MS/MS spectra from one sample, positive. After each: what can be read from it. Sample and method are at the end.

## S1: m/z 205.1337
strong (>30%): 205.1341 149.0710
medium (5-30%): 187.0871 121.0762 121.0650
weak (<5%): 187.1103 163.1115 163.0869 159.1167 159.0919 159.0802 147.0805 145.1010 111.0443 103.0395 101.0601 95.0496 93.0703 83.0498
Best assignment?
The ion is C12H17N2O+. (p = 0.98). Observed at 2.1 min.
Fragment ions: m/z 121.0650 C8H9O+ (loss of C4H8N2); m/z 121.0762 C7H9N2+ (loss of C5H8O); m/z 149.0710 C8H9N2O+ (loss of C4H8); m/z 159.0919 C10H11N2+ (loss of C2H6O); m/z 205.1341 C12H17N2O+ (precursor)

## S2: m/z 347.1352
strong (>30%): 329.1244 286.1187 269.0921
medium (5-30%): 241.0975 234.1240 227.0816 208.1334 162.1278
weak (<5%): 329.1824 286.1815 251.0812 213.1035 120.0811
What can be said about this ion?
Likely formula C16H18N4O5 ([M+H]+, ion C16H19N4O5+). (p = 0.74). Observed at 2.1 min.
Fragment ions: m/z 162.1278 C11H16N+; m/z 227.0816 C13H11N2O2+; m/z 234.1240 C12H16N3O2+; m/z 241.0975 C14H13N2O2+; m/z 269.0921 C15H13N2O3+ (loss of CH6N2O2); m/z 286.1187 C15H16N3O3+ (loss of CH3NO2); m/z 329.1244 C16H17N4O4+ (loss of H2O)

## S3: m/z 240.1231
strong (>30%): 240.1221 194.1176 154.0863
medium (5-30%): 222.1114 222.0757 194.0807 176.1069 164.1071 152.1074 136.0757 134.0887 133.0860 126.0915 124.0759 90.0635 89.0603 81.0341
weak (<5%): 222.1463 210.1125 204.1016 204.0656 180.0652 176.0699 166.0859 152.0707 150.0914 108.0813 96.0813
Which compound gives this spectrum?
Likely formula C12H17NO4 ([M+H]+, ion C12H18NO4+). (p = 0.88). Observed at 2.2 min.
Fragment ions: m/z 81.0341 C5H5O+; m/z 89.0603 C4H9O2+; m/z 108.0813 C7H10N+; m/z 124.0759 C7H10NO+; m/z 126.0915 C7H12NO+; m/z 136.0757 C8H10NO+; m/z 152.1074 C9H14NO+ (loss of C3H4O3); m/z 154.0863 C8H12NO2+ (loss of C4H6O2); m/z 164.1071 C10H14NO+ (loss of C2H4O3); m/z 176.1069 C11H14NO+ (loss of CH2O2 + H2O); m/z 180.0652 C9H10NO3+ (loss of C3H8O); m/z 194.0807 C10H12NO3+ (loss of C2H6O); m/z 194.1176 C11H16NO2+ (loss of CH2O2); m/z 204.1016 C12H14NO2+ (loss of 2 H2O); m/z 210.1125 C11H16NO3+ (loss of CH2O); m/z 240.1221 C12H18NO4+ (precursor)

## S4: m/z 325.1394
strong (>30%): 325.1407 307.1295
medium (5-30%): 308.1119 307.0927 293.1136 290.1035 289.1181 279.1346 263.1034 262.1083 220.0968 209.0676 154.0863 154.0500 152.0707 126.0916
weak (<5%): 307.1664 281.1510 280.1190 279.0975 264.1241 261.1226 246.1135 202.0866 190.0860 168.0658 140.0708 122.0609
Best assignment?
The ion is C15H21N2O6+. (p = 0.99). Observed at 2.2 min.
Fragment ions: m/z 122.0609 C7H8NO+; m/z 126.0916 C7H12NO+; m/z 140.0708 C7H10NO2+; m/z 152.0707 C8H10NO2+; m/z 154.0500 C7H8NO3+; m/z 154.0863 C8H12NO2+; m/z 168.0658 C8H10NO3+; m/z 190.0860 C11H12NO2+; m/z 202.0866 C12H12NO2+; m/z 209.0676 C10H11NO4+•; m/z 220.0968 C12H14NO3+; m/z 246.1135 C14H16NO3+ (loss of CH5NO3); m/z 262.1083 C14H16NO4+ (loss of CH5NO2); m/z 263.1034 C13H15N2O4+ (loss of C2H6O2); m/z 264.1241 C14H18NO4+ (loss of CH3NO2); m/z 279.0975 C13H15N2O5+ (loss of C2H6O); m/z 279.1346 C14H19N2O4+ (loss of CH2O2); m/z 280.1190 C14H18NO5+ (loss of CH3NO); m/z 289.1181 C15H17N2O4+ (loss of 2 H2O); m/z 290.1035 C15H16NO5+ (loss of H2O + NH3); m/z 293.1136 C14H17N2O5+ (loss of CH4O); m/z 307.1295 C15H19N2O5+ (loss of H2O); m/z 325.1407 C15H21N2O6+ (precursor)

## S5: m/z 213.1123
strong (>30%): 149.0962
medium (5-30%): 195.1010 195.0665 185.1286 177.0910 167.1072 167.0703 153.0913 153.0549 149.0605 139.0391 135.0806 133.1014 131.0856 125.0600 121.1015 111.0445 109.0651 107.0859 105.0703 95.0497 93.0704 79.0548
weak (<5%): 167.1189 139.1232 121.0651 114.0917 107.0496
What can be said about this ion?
Likely formula C11H16O4 ([M+H]+, ion C11H17O4+). (p = 0.87). Observed at 2.2 min.
Fragment ions: m/z 79.0548 C6H7+; m/z 93.0704 C7H9+; m/z 95.0497 C6H7O+; m/z 105.0703 C8H9+; m/z 107.0496 C7H7O+; m/z 107.0859 C8H11+; m/z 109.0651 C7H9O+; m/z 111.0445 C6H7O2+; m/z 121.0651 C8H9O+ (loss of C3H8O3); m/z 125.0600 C7H9O2+ (loss of C4H8O2); m/z 131.0856 C10H11+ (loss of CH6O4); m/z 139.0391 C7H7O3+ (loss of C4H10O); m/z 149.0605 C9H9O2+ (loss of C2H8O2); m/z 153.0549 C8H9O3+ (loss of C3H8O); m/z 153.0913 C9H13O2+ (loss of C2H4O2); m/z 167.0703 C9H11O3+ (loss of C2H6O); m/z 167.1072 C10H15O2+ (loss of CH2O2); m/z 177.0910 C11H13O2+ (loss of 2 H2O); m/z 195.1010 C11H15O3+ (loss of H2O)

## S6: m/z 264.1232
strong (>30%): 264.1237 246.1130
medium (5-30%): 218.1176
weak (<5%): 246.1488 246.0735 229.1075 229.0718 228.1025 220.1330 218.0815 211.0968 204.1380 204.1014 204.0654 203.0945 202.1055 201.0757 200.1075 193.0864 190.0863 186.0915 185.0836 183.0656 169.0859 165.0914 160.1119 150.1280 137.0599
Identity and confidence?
The ion is C14H18NO4+. (p = 1.00). Observed at 2.2 min.
Fragment ions: m/z 150.1280 C10H16N+; m/z 160.1119 C11H14N+; m/z 169.0859 C9H13O3+ (loss of C5H5NO); m/z 183.0656 C9H11O4+ (loss of C5H7N); m/z 190.0863 C11H12NO2+ (loss of C3H6O2); m/z 200.1075 C13H14NO+ (loss of CH2O2 + H2O); m/z 204.1014 C12H14NO2+ (loss of C2H4O2); m/z 211.0968 C11H15O4+ (loss of C3H3N); m/z 218.0815 C12H12NO3+ (loss of C2H6O); m/z 218.1176 C13H16NO2+ (loss of CH2O2); m/z 220.1330 C13H18NO2+ (loss of CO2); m/z 228.1025 C14H14NO2+ (loss of 2 H2O); m/z 246.1130 C14H16NO3+ (loss of H2O); m/z 264.1237 C14H18NO4+ (precursor)

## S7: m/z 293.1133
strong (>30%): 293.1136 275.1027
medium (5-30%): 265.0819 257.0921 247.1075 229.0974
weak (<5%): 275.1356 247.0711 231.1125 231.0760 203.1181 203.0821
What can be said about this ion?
The ion is C14H17N2O5+. (p = 1.00). Observed at 2.2 min.
Fragment ions: m/z 229.0974 C13H13N2O2+ (loss of CH2O2 + H2O); m/z 231.0760 C12H11N2O3+ (loss of C2H6O2); m/z 231.1125 C13H15N2O2+ (loss of CH2O3); m/z 247.0711 C12H11N2O4+ (loss of C2H6O); m/z 247.1075 C13H15N2O3+ (loss of CH2O2); m/z 257.0921 C14H13N2O3+ (loss of 2 H2O); m/z 265.0819 C12H13N2O5+ (loss of C2H4); m/z 275.1027 C14H15N2O4+ (loss of H2O); m/z 293.1136 C14H17N2O5+ (precursor)

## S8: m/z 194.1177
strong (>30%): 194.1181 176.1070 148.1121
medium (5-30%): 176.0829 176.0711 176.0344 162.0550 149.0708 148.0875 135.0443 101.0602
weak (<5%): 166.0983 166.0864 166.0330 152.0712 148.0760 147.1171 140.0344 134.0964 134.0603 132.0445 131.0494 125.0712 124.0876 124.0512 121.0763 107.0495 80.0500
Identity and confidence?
Likely formula C11H15NO2 ([M+H]+, ion C11H16NO2+). (p = 0.90). Observed at 2.2 min.
Fragment ions: m/z 101.0602 C5H9O2+ (loss of C6H7N); m/z 132.0445 C8H6NO+ (loss of C3H10O); m/z 134.0603 C8H8NO+ (loss of C3H8O); m/z 134.0964 C9H12N+ (loss of C2H4O2); m/z 135.0443 C8H7O2+ (loss of C3H9N); m/z 148.0760 C9H10NO+ (loss of C2H6O); m/z 148.0875 C10H12O+•; m/z 148.1121 C10H14N+ (loss of CH2O2); m/z 152.0712 C8H10NO2+ (loss of C3H6); m/z 166.0864 C9H12NO2+ (loss of C2H4); m/z 176.0829 C11H12O2+•; m/z 176.1070 C11H14NO+ (loss of H2O); m/z 194.1181 C11H16NO2+ (precursor)

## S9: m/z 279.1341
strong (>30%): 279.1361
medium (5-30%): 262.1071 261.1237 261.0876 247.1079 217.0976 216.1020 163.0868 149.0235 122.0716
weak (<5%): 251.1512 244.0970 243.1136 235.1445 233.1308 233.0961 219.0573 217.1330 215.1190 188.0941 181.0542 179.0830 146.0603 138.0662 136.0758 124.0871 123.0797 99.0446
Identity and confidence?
No annotation. Observed at 2.2 min.

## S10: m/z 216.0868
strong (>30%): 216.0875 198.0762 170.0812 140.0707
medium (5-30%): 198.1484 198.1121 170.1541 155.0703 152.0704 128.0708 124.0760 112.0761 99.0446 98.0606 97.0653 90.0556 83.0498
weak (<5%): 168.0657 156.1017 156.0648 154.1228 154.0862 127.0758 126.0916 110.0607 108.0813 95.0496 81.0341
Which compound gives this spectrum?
The ion is C9H14NO5+. (p = 1.00). Observed at 2.2 min.
Fragment ions: m/z 81.0341 C5H5O+; m/z 83.0498 C5H7O+; m/z 90.0556 C3H8NO2+; m/z 95.0496 C6H7O+; m/z 97.0653 C6H9O+; m/z 98.0606 C5H8NO+; m/z 99.0446 C5H7O2+; m/z 108.0813 C7H10N+; m/z 110.0607 C6H8NO+; m/z 112.0761 C6H10NO+; m/z 124.0760 C7H10NO+ (loss of C2H4O4); m/z 126.0916 C7H12NO+ (loss of C2H2O4); m/z 127.0758 C7H11O2+ (loss of C2H3NO3); m/z 128.0708 C6H10NO2+ (loss of C3H4O3); m/z 140.0707 C7H10NO2+ (loss of C2H4O3); m/z 152.0704 C8H10NO2+ (loss of CH2O2 + H2O); m/z 154.0862 C8H12NO2+ (loss of CH2O3); m/z 155.0703 C8H11O3+ (loss of CH3NO2); m/z 156.0648 C7H10NO3+ (loss of C2H4O2); m/z 168.0657 C8H10NO3+ (loss of CH4O2); m/z 170.0812 C8H12NO3+ (loss of CH2O2); m/z 198.0762 C9H12NO4+ (loss of H2O); m/z 216.0875 C9H14NO5+ (precursor)

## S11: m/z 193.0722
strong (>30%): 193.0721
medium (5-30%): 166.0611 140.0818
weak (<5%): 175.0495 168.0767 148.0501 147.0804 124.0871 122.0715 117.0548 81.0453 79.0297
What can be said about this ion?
The ion is C8H9N4O2+. (p = 0.96). Observed at 2.3 min.
Fragment ions: m/z 79.0297 C4H3N2+; m/z 81.0453 C4H5N2+; m/z 122.0715 C6H8N3+ (loss of C2HNO2); m/z 148.0501 C7H6N3O+ (loss of CH3NO); m/z 166.0611 C7H8N3O2+ (loss of HCN); m/z 193.0721 C8H9N4O2+ (precursor)
Structure candidates for C8H8N4O2 [M+H]+, most likely first: 6,7-dimethyl-1H-pteridine-2,4-dione, Cc1nc2[nH]c(=O)[nH]c(=O)c2nc1C: 23%; 7,8-dimethylpteridine-2,4-dione, Cc1cnc2c(=O)[nH]c(=O)nc-2n1C: 16%; 1,6-dimethylpteridine-2,4-dione, Cc1cnc2c(n1)c(=O)[nH]c(=O)n2C: 3%; Cc1cn(C)c2nc(=O)[nH]c(=O)c-2n1 (in silico): 3%; other: 55%

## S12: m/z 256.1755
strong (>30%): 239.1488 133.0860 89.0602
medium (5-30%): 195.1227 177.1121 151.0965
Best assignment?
pentaethylene glycol, OCCOCCOCCOCCOCCO; C10H22O6, [M+NH4]+. No standard was run. Class: Organooxygen compounds. (p = 0.91). Observed at 2.3 min.
Fragment ions: m/z 89.0602 C4H9O2+; m/z 151.0965 C6H15O4+; m/z 177.1121 C8H17O4+ (loss of C2H9NO2); m/z 195.1227 C8H19O5+ (loss of C2H7NO); m/z 239.1488 C10H23O6+ (loss of NH3)
Structure candidates for C10H22O6 [M+NH4]+, most likely first: pentaethylene glycol, OCCOCCOCCOCCOCCO: 91%; other: 9%

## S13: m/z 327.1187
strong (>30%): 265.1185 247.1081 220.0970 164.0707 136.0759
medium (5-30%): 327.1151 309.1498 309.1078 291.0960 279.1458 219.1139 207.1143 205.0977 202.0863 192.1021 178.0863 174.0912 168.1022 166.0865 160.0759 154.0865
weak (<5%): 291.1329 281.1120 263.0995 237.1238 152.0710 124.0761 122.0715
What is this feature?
The ion is C14H19N2O7+. Class: Carboxylic acids and derivatives. (p = 0.98). Observed at 2.3 min.
Fragment ions: m/z 124.0761 C7H10NO+; m/z 136.0759 C8H10NO+; m/z 154.0865 C8H12NO2+; m/z 160.0759 C10H10NO+; m/z 164.0707 C9H10NO2+; m/z 166.0865 C9H12NO2+; m/z 168.1022 C9H14NO2+; m/z 174.0912 C11H12NO+; m/z 178.0863 C10H12NO2+; m/z 192.1021 C11H14NO2+; m/z 202.0863 C12H12NO2+; m/z 205.0977 C11H13N2O2+; m/z 219.1139 C12H15N2O2+; m/z 220.0970 C12H14NO3+; m/z 247.1081 C13H15N2O3+ (loss of CH4O4); m/z 265.1185 C13H17N2O4+ (loss of CH2O3); m/z 309.1078 C14H17N2O6+ (loss of H2O)

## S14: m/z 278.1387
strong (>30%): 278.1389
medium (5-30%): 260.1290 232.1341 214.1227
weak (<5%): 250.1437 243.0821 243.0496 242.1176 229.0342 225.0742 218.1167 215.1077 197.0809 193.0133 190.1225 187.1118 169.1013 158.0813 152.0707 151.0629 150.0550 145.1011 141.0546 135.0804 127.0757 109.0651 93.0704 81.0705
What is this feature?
The ion is C15H20NO4+. (p = 0.99). Observed at 2.3 min.
Fragment ions: m/z 81.0705 C6H9+; m/z 93.0704 C7H9+; m/z 109.0651 C7H9O+; m/z 127.0757 C7H11O2+; m/z 141.0546 C7H9O3+; m/z 150.0550 C8H8NO2+; m/z 151.0629 C8H9NO2+•; m/z 152.0707 C8H10NO2+; m/z 158.0813 C7H12NO3+; m/z 169.1013 C13H13+; m/z 187.1118 C13H15O+ (loss of C2H5NO3); m/z 190.1225 C12H16NO+ (loss of C3H4O3); m/z 197.0809 C10H13O4+ (loss of C5H7N); m/z 214.1227 C14H16NO+ (loss of CH2O2 + H2O); m/z 215.1077 C14H15O2+ (loss of CH5NO2); m/z 232.1341 C14H18NO2+ (loss of CH2O2); m/z 242.1176 C15H16NO2+ (loss of 2 H2O); m/z 250.1437 C14H20NO3+ (loss of CO); m/z 260.1290 C15H18NO3+ (loss of H2O); m/z 278.1389 C15H20NO4+ (precursor)
Structure candidates for C15H19NO4 [M+H]+, most likely first: Pinthunamide, CC(=CC(=O)CC12C(=O)OC3(C)CCC1CC32)C(N)=O: 6%; Hirsutuminoid C, CC1(C(=O)O)CC2CC3C(=O)C(N)=C(C=O)C3(C)C2C1: 4%; other: 90%

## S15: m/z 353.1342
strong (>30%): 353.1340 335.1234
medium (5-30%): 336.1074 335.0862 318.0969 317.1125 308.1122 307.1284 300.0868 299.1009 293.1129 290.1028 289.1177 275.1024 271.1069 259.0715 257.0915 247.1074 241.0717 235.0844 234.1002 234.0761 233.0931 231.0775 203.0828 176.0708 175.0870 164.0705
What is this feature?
The ion is C16H21N2O7+. (p = 0.91). Observed at 2.3 min.
Fragment ions: m/z 164.0705 C9H10NO2+; m/z 175.0870 C10H11N2O+; m/z 176.0708 C10H10NO2+; m/z 231.0775 C12H11N2O3+; m/z 233.0931 C12H13N2O3+; m/z 234.0761 C12H12NO4+; m/z 234.1002 C12H14N2O3+•; m/z 235.0844 C12H13NO4+•; m/z 241.0717 C11H13O6+; m/z 247.1074 C13H15N2O3+; m/z 257.0915 C14H13N2O3+ (loss of C2H8O4); m/z 259.0715 C13H11N2O4+ (loss of C3H10O3); m/z 275.1024 C14H15N2O4+ (loss of C2H6O3); m/z 289.1177 C15H17N2O4+ (loss of CH2O2 + H2O); m/z 290.1028 C15H16NO5+ (loss of CH5NO2); m/z 293.1129 C14H17N2O5+ (loss of C2H4O2); m/z 299.1009 C13H17NO7+•; m/z 300.0868 C16H14NO5+ (loss of 2 H2O + NH3); m/z 307.1284 C15H19N2O5+ (loss of CH2O2); m/z 318.0969 C16H16NO6+ (loss of H2O + NH3); m/z 335.1234 C16H19N2O6+ (loss of H2O); m/z 336.1074 C16H18NO7+ (loss of NH3); m/z 353.1340 C16H21N2O7+ (precursor)

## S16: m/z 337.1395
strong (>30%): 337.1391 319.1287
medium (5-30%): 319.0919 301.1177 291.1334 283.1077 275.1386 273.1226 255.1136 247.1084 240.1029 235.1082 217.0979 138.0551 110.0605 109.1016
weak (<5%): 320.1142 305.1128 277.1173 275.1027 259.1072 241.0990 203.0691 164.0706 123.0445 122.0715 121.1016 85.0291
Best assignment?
The ion is C16H21N2O6+. (p = 0.91). Observed at 2.4 min.
Fragment ions: m/z 85.0291 C4H5O2+; m/z 109.1016 C8H13+; m/z 110.0605 C6H8NO+; m/z 123.0445 C7H7O2+; m/z 138.0551 C7H8NO2+; m/z 164.0706 C9H10NO2+; m/z 217.0979 C12H13N2O2+; m/z 235.1082 C12H15N2O3+; m/z 240.1029 C15H14NO2+ (loss of CH7NO4); m/z 247.1084 C13H15N2O3+ (loss of C3H6O3); m/z 255.1136 C15H15N2O2+ (loss of CH6O4); m/z 259.1072 C14H15N2O3+ (loss of C2H6O3); m/z 275.1027 C14H15N2O4+ (loss of C2H6O2); m/z 275.1386 C15H19N2O3+ (loss of CH2O3); m/z 283.1077 C16H15N2O3+ (loss of 3 H2O); m/z 291.1334 C15H19N2O4+ (loss of CH2O2); m/z 301.1177 C16H17N2O4+ (loss of 2 H2O); m/z 305.1128 C15H17N2O5+ (loss of CH4O); m/z 319.1287 C16H19N2O5+ (loss of H2O); m/z 320.1142 C16H18NO6+ (loss of NH3); m/z 337.1391 C16H21N2O6+ (precursor)

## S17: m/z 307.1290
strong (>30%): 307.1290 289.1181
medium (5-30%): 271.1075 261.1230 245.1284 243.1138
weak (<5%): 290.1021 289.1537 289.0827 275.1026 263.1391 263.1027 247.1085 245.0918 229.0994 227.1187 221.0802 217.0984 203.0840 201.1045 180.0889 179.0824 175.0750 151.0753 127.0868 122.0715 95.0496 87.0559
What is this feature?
The ion is C15H19N2O5+. (p = 1.00). Observed at 2.4 min.
Fragment ions: m/z 151.0753 C9H11O2+; m/z 175.0750 C11H11O2+; m/z 179.0824 C9H11N2O2+; m/z 221.0802 C12H13O4+ (loss of C3H6N2O); m/z 243.1138 C14H15N2O2+ (loss of CH2O2 + H2O); m/z 245.0918 C13H13N2O3+ (loss of C2H6O2); m/z 245.1284 C14H17N2O2+ (loss of CH2O3); m/z 247.1085 C13H15N2O3+ (loss of C2H4O2); m/z 261.1230 C14H17N2O3+ (loss of CH2O2); m/z 263.1027 C13H15N2O4+ (loss of C2H4O); m/z 263.1391 C14H19N2O3+ (loss of CO2); m/z 271.1075 C15H15N2O3+ (loss of 2 H2O); m/z 275.1026 C14H15N2O4+ (loss of CH4O); m/z 289.1181 C15H17N2O4+ (loss of H2O); m/z 290.1021 C15H16NO5+ (loss of NH3); m/z 307.1290 C15H19N2O5+ (precursor)

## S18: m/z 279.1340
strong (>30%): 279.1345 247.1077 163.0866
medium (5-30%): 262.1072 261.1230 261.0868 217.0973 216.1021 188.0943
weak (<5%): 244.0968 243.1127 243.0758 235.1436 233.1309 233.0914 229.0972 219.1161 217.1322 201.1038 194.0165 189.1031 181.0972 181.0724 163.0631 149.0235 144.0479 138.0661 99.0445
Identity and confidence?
Likely formula C14H18N2O4 ([M+H]+, ion C14H19N2O4+). (p = 0.81). Observed at 2.4 min.
Fragment ions: m/z 149.0235 C8H5O3+; m/z 163.0866 C9H11N2O+; m/z 188.0943 C11H12N2O+•; m/z 216.1021 C13H14NO2+ (loss of CH5NO2); m/z 217.0973 C12H13N2O2+ (loss of C2H6O2); m/z 229.0972 C13H13N2O2+ (loss of CH6O2); m/z 235.1436 C13H19N2O2+ (loss of CO2); m/z 243.1127 C14H15N2O2+ (loss of 2 H2O); m/z 244.0968 C14H14NO3+ (loss of H2O + NH3); m/z 247.1077 C13H15N2O3+ (loss of CH4O); m/z 261.1230 C14H17N2O3+ (loss of H2O); m/z 262.1072 C14H16NO4+ (loss of NH3); m/z 279.1345 C14H19N2O4+ (precursor)

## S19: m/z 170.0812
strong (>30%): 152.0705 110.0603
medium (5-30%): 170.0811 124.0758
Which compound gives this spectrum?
The ion is C8H12NO3+. (p = 1.00). Observed at 2.5 min.
Fragment ions: m/z 110.0603 C6H8NO+ (loss of C2H4O2); m/z 124.0758 C7H10NO+ (loss of CH2O2); m/z 152.0705 C8H10NO2+ (loss of H2O); m/z 170.0811 C8H12NO3+ (precursor)

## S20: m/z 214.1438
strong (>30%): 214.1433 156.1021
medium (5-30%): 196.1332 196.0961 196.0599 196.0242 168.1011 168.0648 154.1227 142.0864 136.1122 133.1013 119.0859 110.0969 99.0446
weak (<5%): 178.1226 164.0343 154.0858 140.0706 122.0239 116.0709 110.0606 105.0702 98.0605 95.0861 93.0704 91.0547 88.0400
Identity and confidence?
The ion is C11H20NO3+. (p = 1.00). Observed at 2.5 min.
Fragment ions: m/z 88.0400 C3H6NO2+; m/z 91.0547 C7H7+; m/z 93.0704 C7H9+; m/z 98.0605 C5H8NO+; m/z 99.0446 C5H7O2+; m/z 105.0702 C8H9+; m/z 110.0969 C7H12N+; m/z 116.0709 C5H10NO2+ (loss of C6H10O); m/z 119.0859 C9H11+ (loss of C2H9NO3); m/z 136.1122 C9H14N+ (loss of C2H6O3); m/z 140.0706 C7H10NO2+ (loss of C4H10O); m/z 142.0864 C7H12NO2+ (loss of C4H8O); m/z 154.0858 C8H12NO2+ (loss of C3H8O); m/z 154.1227 C9H16NO+ (loss of C2H4O2); m/z 156.1021 C8H14NO2+ (loss of C3H6O); m/z 178.1226 C11H16NO+ (loss of 2 H2O); m/z 196.1332 C11H18NO2+ (loss of H2O); m/z 214.1433 C11H20NO3+ (precursor)

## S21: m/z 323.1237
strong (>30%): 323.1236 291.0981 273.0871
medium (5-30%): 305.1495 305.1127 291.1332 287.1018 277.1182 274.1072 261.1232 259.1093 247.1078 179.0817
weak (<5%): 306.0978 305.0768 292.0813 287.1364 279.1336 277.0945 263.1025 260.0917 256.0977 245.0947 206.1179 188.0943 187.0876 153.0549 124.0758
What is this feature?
The ion is C15H19N2O6+. (p = 0.99). Observed at 2.5 min.
Fragment ions: m/z 124.0758 C7H10NO+; m/z 179.0817 C9H11N2O2+; m/z 187.0876 C11H11N2O+; m/z 206.1179 C12H16NO2+; m/z 247.1078 C13H15N2O3+ (loss of C2H4O3); m/z 260.0917 C14H14NO4+ (loss of CH5NO2); m/z 261.1232 C14H17N2O3+ (loss of CH2O3); m/z 263.1025 C13H15N2O4+ (loss of C2H4O2); m/z 273.0871 C14H13N2O4+ (loss of CH6O2); m/z 277.1182 C14H17N2O4+ (loss of CH2O2); m/z 291.0981 C14H15N2O5+ (loss of CH4O); m/z 292.0813 C14H14NO6+ (loss of CH5N); m/z 305.1127 C15H17N2O5+ (loss of H2O); m/z 306.0978 C15H16NO6+ (loss of NH3); m/z 323.1236 C15H19N2O6+ (precursor)

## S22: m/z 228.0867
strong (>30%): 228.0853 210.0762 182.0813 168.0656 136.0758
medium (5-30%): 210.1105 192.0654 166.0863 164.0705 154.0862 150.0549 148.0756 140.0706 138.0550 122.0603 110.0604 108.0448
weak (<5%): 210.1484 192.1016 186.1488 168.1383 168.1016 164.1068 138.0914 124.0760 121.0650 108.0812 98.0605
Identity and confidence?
The ion is C10H14NO5+. (p = 1.00). Observed at 2.5 min.
Fragment ions: m/z 108.0448 C6H6NO+; m/z 108.0812 C7H10N+; m/z 110.0604 C6H8NO+; m/z 122.0603 C7H8NO+; m/z 136.0758 C8H10NO+ (loss of C2H4O4); m/z 138.0550 C7H8NO2+ (loss of C3H6O3); m/z 140.0706 C7H10NO2+ (loss of C3H4O3); m/z 148.0756 C9H10NO+ (loss of CH4O4); m/z 150.0549 C8H8NO2+ (loss of C2H6O3); m/z 154.0862 C8H12NO2+ (loss of C2H2O3); m/z 164.0705 C9H10NO2+ (loss of CH2O2 + H2O); m/z 166.0863 C9H12NO2+ (loss of CH2O3); m/z 168.0656 C8H10NO3+ (loss of C2H4O2); m/z 182.0813 C9H12NO3+ (loss of CH2O2); m/z 192.0654 C10H10NO3+ (loss of 2 H2O); m/z 210.0762 C10H12NO4+ (loss of H2O); m/z 228.0853 C10H14NO5+ (precursor)

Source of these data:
Study organism: Bacillariophyta
Mass spectrometer: Q Exactive
Preparation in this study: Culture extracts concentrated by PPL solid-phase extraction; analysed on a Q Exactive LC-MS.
Study design: The design appears to include several culture groups (coded 1, 2 and C) with blanks and a pooled QC.
Extract: PPL solid-phase extraction
Dataset: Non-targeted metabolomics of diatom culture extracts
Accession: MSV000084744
